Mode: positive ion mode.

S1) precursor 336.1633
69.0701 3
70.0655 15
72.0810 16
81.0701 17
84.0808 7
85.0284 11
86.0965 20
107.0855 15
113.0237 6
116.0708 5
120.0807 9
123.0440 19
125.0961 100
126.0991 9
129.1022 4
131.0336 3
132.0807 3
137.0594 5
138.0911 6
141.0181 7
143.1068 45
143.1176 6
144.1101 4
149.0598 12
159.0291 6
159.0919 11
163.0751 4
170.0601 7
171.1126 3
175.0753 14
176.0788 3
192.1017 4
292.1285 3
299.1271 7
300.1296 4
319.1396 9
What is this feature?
Composition C14H26NO8+; not identified further. Retention time: 127 s.
Peak formulas, by exact mass: 81.0701 C6H9+; 85.0284 C4H5O2+; 107.0855 C8H11+; 113.0237 C5H5O3+; 123.0440 C7H7O2+; 125.0961 C8H13O+; 137.0594 C8H9O2+; 141.0181 C6H5O4+; 143.1068 C8H15O2+; 149.0598 C9H9O2+; 159.0291 C6H7O5+; 163.0751 C10H11O2+; 170.0601 C11H8NO+; 175.0753 C11H11O2+; 319.1396 C14H23O8+

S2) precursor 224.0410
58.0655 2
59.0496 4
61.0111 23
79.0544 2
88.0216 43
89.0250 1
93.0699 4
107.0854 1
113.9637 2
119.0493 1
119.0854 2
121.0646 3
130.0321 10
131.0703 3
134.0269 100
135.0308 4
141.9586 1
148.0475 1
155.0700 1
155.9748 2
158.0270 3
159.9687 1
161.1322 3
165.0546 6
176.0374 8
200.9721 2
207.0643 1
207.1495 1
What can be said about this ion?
Ion C7H14NO3S2+, likely [M+H]+ of C7H13NO3S2; structure open. Class: Carboxylic acids and derivatives. Retention time: 106 s.
Ranked candidates for C7H13NO3S2 [M+H]+: 2-acetamido-3-(methylsulfanylmethylsulfanyl)propanoic acid, CSCSCC(NC(C)=O)C(=O)O: 0.40; 2-acetamido-4-(methyldisulfanyl)butanoic acid, CSSCCC(NC(C)=O)C(=O)O: 0.04; not listed: 0.56
Peak formulas, by exact mass: 59.0496 C3H7O+; 61.0111 C2H5S+; 88.0216 C3H6NS+; 93.0699 C7H9+; 130.0321 C5H8NOS+; 134.0269 C4H8NO2S+; 176.0374 C6H10NO3S+

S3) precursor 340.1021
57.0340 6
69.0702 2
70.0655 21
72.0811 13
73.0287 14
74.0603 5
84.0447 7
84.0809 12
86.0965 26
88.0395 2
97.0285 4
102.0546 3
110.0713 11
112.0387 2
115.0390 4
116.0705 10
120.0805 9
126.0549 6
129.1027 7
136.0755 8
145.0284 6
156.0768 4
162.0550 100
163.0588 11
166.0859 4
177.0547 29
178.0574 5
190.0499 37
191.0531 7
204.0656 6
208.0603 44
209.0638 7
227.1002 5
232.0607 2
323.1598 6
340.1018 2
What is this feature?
Ion C15H18NO8+, likely [M+H]+ of C15H17NO8; structure open. Retention time: 104 s.
Peak formulas, by exact mass: 57.0340 C3H5O+; 70.0655 C4H8N+; 72.0811 C4H10N+; 73.0287 C3H5O2+; 74.0603 C3H8NO+; 84.0447 C4H6NO+; 84.0809 C5H10N+; 86.0965 C5H12N+; 97.0285 C5H5O2+; 115.0390 C5H7O3+; 116.0705 C5H10NO2+; 120.0805 C8H10N+; 126.0549 C6H8NO2+; 136.0755 C8H10NO+; 145.0284 C9H5O2+; 162.0550 C9H8NO2+; 177.0547 C10H9O3+; 190.0499 C10H8NO3+; 204.0656 C11H10NO3+; 208.0603 C10H10NO4+; 340.1018 C15H18NO8+ (precursor)

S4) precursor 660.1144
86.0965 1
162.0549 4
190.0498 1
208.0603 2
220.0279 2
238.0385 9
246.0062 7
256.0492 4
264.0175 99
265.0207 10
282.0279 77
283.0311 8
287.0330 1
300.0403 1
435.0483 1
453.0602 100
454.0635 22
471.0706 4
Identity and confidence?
No annotation. Retention time: 96 s.

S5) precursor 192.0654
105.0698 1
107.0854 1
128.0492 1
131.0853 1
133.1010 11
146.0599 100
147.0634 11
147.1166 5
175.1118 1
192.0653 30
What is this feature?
Ion C10H10NO3+, likely [M+H]+ of C10H9NO3; structure open. Retention time: 131 s.
Ranked candidates for C10H9NO3 [M+H]+: 5-hydroxyindole-3-acetic acid, O=C(O)Cc1c[nH]c2ccc(O)cc12: 0.43; (2-oxo-2,3-dihydro-1H-indol-3-yl)acetic acid, O=C(O)CC1C(O)=Nc2ccccc21: 0.12; not listed: 0.45
Peak formulas, by exact mass: 146.0599 C9H8NO+; 192.0653 C10H10NO3+ (precursor)

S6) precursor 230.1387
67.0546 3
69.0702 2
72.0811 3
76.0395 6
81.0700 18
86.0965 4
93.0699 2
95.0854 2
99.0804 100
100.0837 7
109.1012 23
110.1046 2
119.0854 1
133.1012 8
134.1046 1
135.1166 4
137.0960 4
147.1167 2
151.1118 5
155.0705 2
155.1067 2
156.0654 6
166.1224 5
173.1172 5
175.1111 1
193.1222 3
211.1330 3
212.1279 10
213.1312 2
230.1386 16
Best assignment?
Composition C11H20NO4+; not identified further. Class: Carboxylic acids and derivatives. Retention time: 136 s.
Peak formulas, by exact mass: 76.0395 C2H6NO2+; 81.0700 C6H9+; 99.0804 C6H11O+; 109.1012 C8H13+; 133.1012 C10H13+; 151.1118 C10H15O+; 156.0654 C7H10NO3+; 166.1224 C10H16NO+; 173.1172 C9H17O3+; 212.1279 C11H18NO3+; 230.1386 C11H20NO4+ (precursor)

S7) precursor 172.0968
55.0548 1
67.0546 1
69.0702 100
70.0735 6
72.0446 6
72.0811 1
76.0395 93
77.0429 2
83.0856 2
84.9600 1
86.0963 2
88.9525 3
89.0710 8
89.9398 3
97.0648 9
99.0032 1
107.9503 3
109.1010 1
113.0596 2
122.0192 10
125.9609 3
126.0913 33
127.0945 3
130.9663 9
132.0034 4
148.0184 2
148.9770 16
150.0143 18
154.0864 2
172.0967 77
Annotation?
Composition C8H14NO3+; not identified further. Class: Carboxylic acids and derivatives. Retention time: 109 s.
Peak formulas, by exact mass: 69.0702 C5H9+; 72.0446 C3H6NO+; 76.0395 C2H6NO2+; 97.0648 C6H9O+; 126.0913 C7H12NO+; 172.0967 C8H14NO3+ (precursor)

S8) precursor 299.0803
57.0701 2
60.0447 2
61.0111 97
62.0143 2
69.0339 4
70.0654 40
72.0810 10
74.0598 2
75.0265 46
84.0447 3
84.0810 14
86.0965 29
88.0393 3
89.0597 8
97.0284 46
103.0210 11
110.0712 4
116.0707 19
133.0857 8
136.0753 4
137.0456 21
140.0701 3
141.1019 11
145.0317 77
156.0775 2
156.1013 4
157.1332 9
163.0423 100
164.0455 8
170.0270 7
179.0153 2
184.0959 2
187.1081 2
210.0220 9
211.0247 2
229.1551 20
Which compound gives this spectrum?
Level 3: C11H14N4O4S | [M+H]+ | 5'-Methylthioinosine or isomer | CSCC1OC(n2cnc3c(=O)nc[nH]c32)C(O)C1O. (Nucleosides, nucleotides, and analogues > 5-deoxyribonucleosides). Retention time: 83 s.
Peak formulas, by exact mass: 61.0111 C2H5S+; 69.0339 C4H5O+; 75.0265 C3H7S+; 97.0284 C5H5O2+; 103.0210 C4H7OS+; 137.0456 C5H5N4O+; 145.0317 C6H9O2S+; 163.0423 C6H11O3S+

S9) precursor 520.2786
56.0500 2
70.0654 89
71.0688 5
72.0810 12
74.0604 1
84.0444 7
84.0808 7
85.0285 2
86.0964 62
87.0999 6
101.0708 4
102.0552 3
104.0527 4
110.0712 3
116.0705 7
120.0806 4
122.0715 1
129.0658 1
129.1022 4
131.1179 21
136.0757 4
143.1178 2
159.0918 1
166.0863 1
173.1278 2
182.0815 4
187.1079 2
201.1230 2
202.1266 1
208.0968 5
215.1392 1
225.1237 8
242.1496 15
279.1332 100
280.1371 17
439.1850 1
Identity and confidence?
Composition C25H38N5O7+; not identified further. Retention time: 114 s.
Peak formulas, by exact mass: 70.0654 C4H8N+; 72.0810 C4H10N+; 84.0444 C4H6NO+; 84.0808 C5H10N+; 86.0964 C5H12N+; 116.0705 C5H10NO2+; 131.1179 C6H15N2O+; 136.0757 C8H10NO+; 182.0815 C9H12NO3+; 208.0968 C11H14NO3+; 225.1237 C11H17N2O3+; 242.1496 C11H20N3O3+; 279.1332 C14H19N2O4+

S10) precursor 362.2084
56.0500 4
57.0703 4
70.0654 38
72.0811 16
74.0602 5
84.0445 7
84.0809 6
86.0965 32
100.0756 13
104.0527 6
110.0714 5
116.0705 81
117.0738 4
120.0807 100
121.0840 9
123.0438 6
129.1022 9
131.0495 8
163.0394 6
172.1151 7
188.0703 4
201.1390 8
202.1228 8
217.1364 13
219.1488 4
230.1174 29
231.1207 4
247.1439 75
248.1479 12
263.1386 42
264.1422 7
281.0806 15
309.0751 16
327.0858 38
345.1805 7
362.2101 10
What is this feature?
Ion C19H28N3O4+, likely [M+H]+ of C19H27N3O4; structure open. Class: Carboxylic acids and derivatives. Retention time: 131 s.
Ranked candidates for C19H27N3O4 [M+H]+: NCCCCC(=O)NC(Cc1ccccc1)C(=O)N1CCCC1C(=O)O (in silico): 0.17; Val-Phe-Pro, CC(C)C(N)C(=O)NC(Cc1ccccc1)C(=O)N1CCCC1C(=O)O: 0.04; not listed: 0.79
Peak formulas, by exact mass: 56.0500 C3H6N+; 57.0703 C4H9+; 70.0654 C4H8N+; 72.0811 C4H10N+; 74.0602 C3H8NO+; 84.0445 C4H6NO+; 84.0809 C5H10N+; 86.0965 C5H12N+; 100.0756 C5H10NO+; 110.0714 C5H8N3+; 116.0705 C5H10NO2+; 120.0807 C8H10N+; 123.0438 C7H7O2+; 129.1022 C6H13N2O+; 131.0495 C9H7O+; 163.0394 C9H7O3+; 188.0703 C11H10NO2+; 201.1390 C13H17N2+; 202.1228 C13H16NO+; 219.1488 C13H19N2O+; 230.1174 C14H16NO2+; 247.1439 C14H19N2O2+; 263.1386 C14H19N2O3+; 345.1805 C19H25N2O4+; 362.2101 C19H28N3O4+ (precursor)

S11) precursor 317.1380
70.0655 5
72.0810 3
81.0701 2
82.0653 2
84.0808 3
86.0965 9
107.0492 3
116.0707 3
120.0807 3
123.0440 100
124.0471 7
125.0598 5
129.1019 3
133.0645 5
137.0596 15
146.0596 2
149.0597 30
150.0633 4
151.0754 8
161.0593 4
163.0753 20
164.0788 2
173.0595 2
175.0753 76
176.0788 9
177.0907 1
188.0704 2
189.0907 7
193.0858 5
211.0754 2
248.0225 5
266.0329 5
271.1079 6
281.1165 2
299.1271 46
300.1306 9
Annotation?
Composition C18H21O5+; not identified further. Retention time: 124 s.
Peak formulas, by exact mass: 123.0440 C7H7O2+; 125.0598 C7H9O2+; 133.0645 C9H9O+; 137.0596 C8H9O2+; 149.0597 C9H9O2+; 151.0754 C9H11O2+; 161.0593 C10H9O2+; 163.0753 C10H11O2+; 175.0753 C11H11O2+; 189.0907 C12H13O2+; 193.0858 C11H13O3+; 299.1271 C18H19O4+

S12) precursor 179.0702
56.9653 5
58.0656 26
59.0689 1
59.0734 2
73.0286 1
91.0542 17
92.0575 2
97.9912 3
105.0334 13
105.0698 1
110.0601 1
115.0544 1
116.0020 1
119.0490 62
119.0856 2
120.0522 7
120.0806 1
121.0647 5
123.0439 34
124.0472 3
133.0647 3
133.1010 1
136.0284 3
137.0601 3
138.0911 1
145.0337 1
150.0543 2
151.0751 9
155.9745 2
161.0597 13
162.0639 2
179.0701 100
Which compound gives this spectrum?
Composition C10H11O3+; not identified further. Retention time: 113 s.
Peak formulas, by exact mass: 91.0542 C7H7+; 105.0334 C7H5O+; 119.0490 C8H7O+; 121.0647 C8H9O+; 123.0439 C7H7O2+; 133.0647 C9H9O+; 137.0601 C8H9O2+; 151.0751 C9H11O2+; 161.0597 C10H9O2+; 179.0701 C10H11O3+ (precursor)

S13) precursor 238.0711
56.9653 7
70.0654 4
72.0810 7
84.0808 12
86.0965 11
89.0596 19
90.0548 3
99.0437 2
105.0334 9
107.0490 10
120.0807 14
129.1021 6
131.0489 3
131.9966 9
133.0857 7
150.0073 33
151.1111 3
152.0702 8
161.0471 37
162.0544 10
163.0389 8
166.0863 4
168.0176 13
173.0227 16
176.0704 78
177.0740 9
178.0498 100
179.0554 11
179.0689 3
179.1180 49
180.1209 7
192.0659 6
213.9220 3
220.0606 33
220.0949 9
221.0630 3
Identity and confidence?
Ion C11H12NO5+, likely [M+H]+ of C11H11NO5; structure open. Retention time: 93 s.
Peak formulas, by exact mass: 105.0334 C7H5O+; 107.0490 C7H7O+; 120.0807 C8H10N+; 152.0702 C8H10NO2+; 161.0471 C9H7NO2+•; 162.0544 C9H8NO2+; 163.0389 C9H7O3+; 176.0704 C10H10NO2+; 178.0498 C9H8NO3+; 192.0659 C10H10NO3+; 220.0606 C11H10NO4+

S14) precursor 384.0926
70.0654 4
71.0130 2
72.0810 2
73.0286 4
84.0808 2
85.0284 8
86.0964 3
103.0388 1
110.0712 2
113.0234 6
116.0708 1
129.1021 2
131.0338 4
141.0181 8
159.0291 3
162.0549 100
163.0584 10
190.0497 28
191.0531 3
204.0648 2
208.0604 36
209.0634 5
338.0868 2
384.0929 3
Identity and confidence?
Ion C16H18NO10+, likely [M+H]+ of C16H17NO10; structure open. Class: Organooxygen compounds. Retention time: 89 s.
Peak formulas, by exact mass: 70.0654 C4H8N+; 85.0284 C4H5O2+; 113.0234 C5H5O3+; 141.0181 C6H5O4+; 162.0549 C9H8NO2+; 190.0497 C10H8NO3+; 208.0604 C10H10NO4+; 384.0929 C16H18NO10+ (precursor)

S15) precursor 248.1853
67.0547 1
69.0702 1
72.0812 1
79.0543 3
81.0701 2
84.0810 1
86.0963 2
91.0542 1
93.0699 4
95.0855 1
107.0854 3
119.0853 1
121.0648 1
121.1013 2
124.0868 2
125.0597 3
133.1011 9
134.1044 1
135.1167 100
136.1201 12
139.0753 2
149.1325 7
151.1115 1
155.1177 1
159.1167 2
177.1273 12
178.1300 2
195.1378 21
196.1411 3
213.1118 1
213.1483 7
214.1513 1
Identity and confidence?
Ion C12H26NO4+, likely [M+NH4]+ of C12H22O4; structure open. Retention time: 134 s.
Peak formulas, by exact mass: 133.1011 C10H13+; 135.1167 C10H15+; 149.1325 C11H17+; 177.1273 C12H17O+; 195.1378 C12H19O2+; 213.1483 C12H21O3+

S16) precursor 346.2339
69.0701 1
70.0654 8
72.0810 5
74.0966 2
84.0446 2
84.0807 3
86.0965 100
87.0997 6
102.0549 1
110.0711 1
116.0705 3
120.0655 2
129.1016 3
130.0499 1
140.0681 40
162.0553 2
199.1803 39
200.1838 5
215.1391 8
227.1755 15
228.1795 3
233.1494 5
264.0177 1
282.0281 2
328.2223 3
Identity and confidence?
Ion C16H32N3O5+, likely [M+H]+ of C16H31N3O5; structure open. Class: Polypeptides. Retention time: 94 s.
Peak formulas, by exact mass: 70.0654 C4H8N+; 72.0810 C4H10N+; 86.0965 C5H12N+; 199.1803 C11H23N2O+; 215.1391 C10H19N2O3+; 227.1755 C12H23N2O2+; 233.1494 C10H21N2O4+

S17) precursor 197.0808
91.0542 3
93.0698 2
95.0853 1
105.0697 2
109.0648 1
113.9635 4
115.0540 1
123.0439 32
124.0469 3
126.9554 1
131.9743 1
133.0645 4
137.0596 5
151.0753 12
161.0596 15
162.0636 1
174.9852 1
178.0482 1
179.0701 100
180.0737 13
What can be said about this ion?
Composition C10H13O4+; not identified further. Retention time: 114 s.
Peak formulas, by exact mass: 123.0439 C7H7O2+; 137.0596 C8H9O2+; 151.0753 C9H11O2+; 161.0596 C10H9O2+; 179.0701 C10H11O3+

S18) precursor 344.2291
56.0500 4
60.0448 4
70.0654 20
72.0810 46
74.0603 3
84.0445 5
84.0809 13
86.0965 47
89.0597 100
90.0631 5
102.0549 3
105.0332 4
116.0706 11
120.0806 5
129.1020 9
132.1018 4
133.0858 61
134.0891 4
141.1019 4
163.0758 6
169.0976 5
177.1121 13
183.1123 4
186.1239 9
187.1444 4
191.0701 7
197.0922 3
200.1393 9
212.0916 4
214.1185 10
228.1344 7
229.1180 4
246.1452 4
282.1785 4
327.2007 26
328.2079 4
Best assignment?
Composition C14H34NO8+; not identified further. Class: Organooxygen compounds. Retention time: 111 s.
Peak formulas, by exact mass: 89.0597 C4H9O2+; 105.0332 C7H5O+; 133.0858 C6H13O3+; 163.0758 C10H11O2+; 177.1121 C8H17O4+; 327.2007 C14H31O8+

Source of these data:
Sample origin: Mus musculus
Instrument: Q Exactive
Preparation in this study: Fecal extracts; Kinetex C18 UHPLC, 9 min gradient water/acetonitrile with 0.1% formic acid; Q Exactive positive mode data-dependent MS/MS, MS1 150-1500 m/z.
Run details: material: feces; method: C18 UHPLC, Q Exactive, positive mode; strain: C57BL/6N
Dataset: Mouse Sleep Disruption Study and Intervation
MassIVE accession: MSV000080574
